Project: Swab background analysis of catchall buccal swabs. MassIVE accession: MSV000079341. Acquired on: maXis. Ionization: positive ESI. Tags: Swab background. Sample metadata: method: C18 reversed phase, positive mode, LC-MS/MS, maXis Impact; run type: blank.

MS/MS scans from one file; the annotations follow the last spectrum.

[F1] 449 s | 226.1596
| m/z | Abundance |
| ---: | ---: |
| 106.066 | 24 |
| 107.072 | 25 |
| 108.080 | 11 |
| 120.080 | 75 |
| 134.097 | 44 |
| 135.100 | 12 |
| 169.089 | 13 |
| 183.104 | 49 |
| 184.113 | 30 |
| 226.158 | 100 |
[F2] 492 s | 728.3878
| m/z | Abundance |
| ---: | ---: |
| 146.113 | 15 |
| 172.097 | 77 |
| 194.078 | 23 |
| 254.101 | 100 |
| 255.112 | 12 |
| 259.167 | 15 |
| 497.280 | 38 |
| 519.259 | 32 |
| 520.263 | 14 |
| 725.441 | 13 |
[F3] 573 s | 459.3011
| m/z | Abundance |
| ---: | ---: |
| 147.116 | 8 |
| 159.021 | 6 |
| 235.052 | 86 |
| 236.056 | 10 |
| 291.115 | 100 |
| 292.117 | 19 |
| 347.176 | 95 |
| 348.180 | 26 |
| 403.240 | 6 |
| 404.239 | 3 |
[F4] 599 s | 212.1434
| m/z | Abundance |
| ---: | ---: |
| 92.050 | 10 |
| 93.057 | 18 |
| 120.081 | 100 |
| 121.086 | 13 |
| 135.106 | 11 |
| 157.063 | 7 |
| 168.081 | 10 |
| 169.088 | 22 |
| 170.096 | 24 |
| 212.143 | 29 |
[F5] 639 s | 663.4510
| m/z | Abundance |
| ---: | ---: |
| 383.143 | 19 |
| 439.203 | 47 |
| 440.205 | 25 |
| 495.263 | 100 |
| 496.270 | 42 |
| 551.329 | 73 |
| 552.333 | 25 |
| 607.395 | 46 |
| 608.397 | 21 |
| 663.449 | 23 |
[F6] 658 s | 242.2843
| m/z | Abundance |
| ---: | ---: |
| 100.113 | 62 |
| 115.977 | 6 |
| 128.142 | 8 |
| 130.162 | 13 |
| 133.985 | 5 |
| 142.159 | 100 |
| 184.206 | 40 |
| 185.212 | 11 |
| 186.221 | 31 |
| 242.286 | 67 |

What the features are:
F1 (226.1596): Ion formula C16H20N+; adduct and structure open.
Peak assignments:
- m/z 106.066 C7H8N+
- m/z 108.080 C7H10N+
- m/z 120.080 C8H10N+
- m/z 134.097 C9H12N+
- m/z 184.113 C13H14N+
- m/z 226.158 C16H20N+ precursor
F2 (728.3878): Formula only (level 4): C41H48F3N7O2, [M+H]+.
F3 (459.3011): Likely formula C28H43O3P ([M+H]+, ion C28H44O3P+).
Peak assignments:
- m/z 147.116 C11H15+
- m/z 291.115 C16H20O3P+
- m/z 347.176 C20H28O3P+
- m/z 403.240 C24H36O3P+
Candidates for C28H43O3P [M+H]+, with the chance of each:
- bis(2,4-ditert-butylphenyl) hydrogen phosphite, CC(C)(C)c1ccc(OP(O)Oc2ccc(C(C)(C)C)cc2C(C)(C)C)c(C(C)(C)C)c1 (0.49)
- bis(3,5-ditert-butylphenyl) hydrogen phosphite, CC(C)(C)c1cc(OP(O)Oc2cc(C(C)(C)C)cc(C(C)(C)C)c2)cc(C(C)(C)C)c1 (0.03)
- bis(3,4-ditert-butylphenyl) hydrogen phosphite, CC(C)(C)c1ccc(OP(O)Oc2ccc(C(C)(C)C)c(C(C)(C)C)c2)cc1C(C)(C)C (0.03)
- none of these (0.45)
F4 (212.1434): Likely formula C15H17N ([M+H]+, ion C15H18N+). Class: Benzene and substituted derivatives.
Peak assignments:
- m/z 92.050 C6H6N+
- m/z 120.081 C8H10N+
- m/z 168.081 C12H10N+
- m/z 170.096 C12H12N+
- m/z 212.143 C15H18N+ precursor
Candidates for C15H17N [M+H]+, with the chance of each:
- N-phenyl-4-propan-2-ylaniline, CC(C)c1ccc(Nc2ccccc2)cc1 (0.32)
- N-phenyl-3-propan-2-ylaniline, CC(C)c1cccc(Nc2ccccc2)c1 (0.03)
- none of these (0.65)
F5 (663.4510): Formula C42H63O4P, ion [M+H]+. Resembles Tris(2,4-di-tert-butylphenyl)phosphate (CC(C)(C)c1ccc(OP(=O)(Oc2ccc(C(C)(C)C)cc2C(C)(C)C)Oc2ccc(C(C)(C)C)cc2C(C)(C)C)c(C(C)(C)C)c1) but not peak for peak; possibly an isomer.
Peak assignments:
- m/z 383.143 C22H24O4P+
- m/z 439.203 C26H32O4P+
- m/z 495.263 C30H40O4P+
- m/z 551.329 C34H48O4P+
- m/z 607.395 C38H56O4P+
- m/z 663.449 C42H64O4P+ precursor
F6 (242.2843): [M]+ of C16H36N: Tetrabutylammonium, CCCC[N+](CCCC)(CCCC)CCCC, or an isomer much like it. Class: Organonitrogen compounds.
Peak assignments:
- m/z 100.113 C6H14N+
- m/z 128.142 C8H18N+
- m/z 142.159 C9H20N+
- m/z 184.206 C12H26N+
- m/z 186.221 C12H28N+
- m/z 242.286 C16H36N+ precursor
Candidates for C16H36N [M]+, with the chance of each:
- Tetrabutylammonium, CCCC[N+](CCCC)(CCCC)CCCC (0.46)
- none of these (0.54)
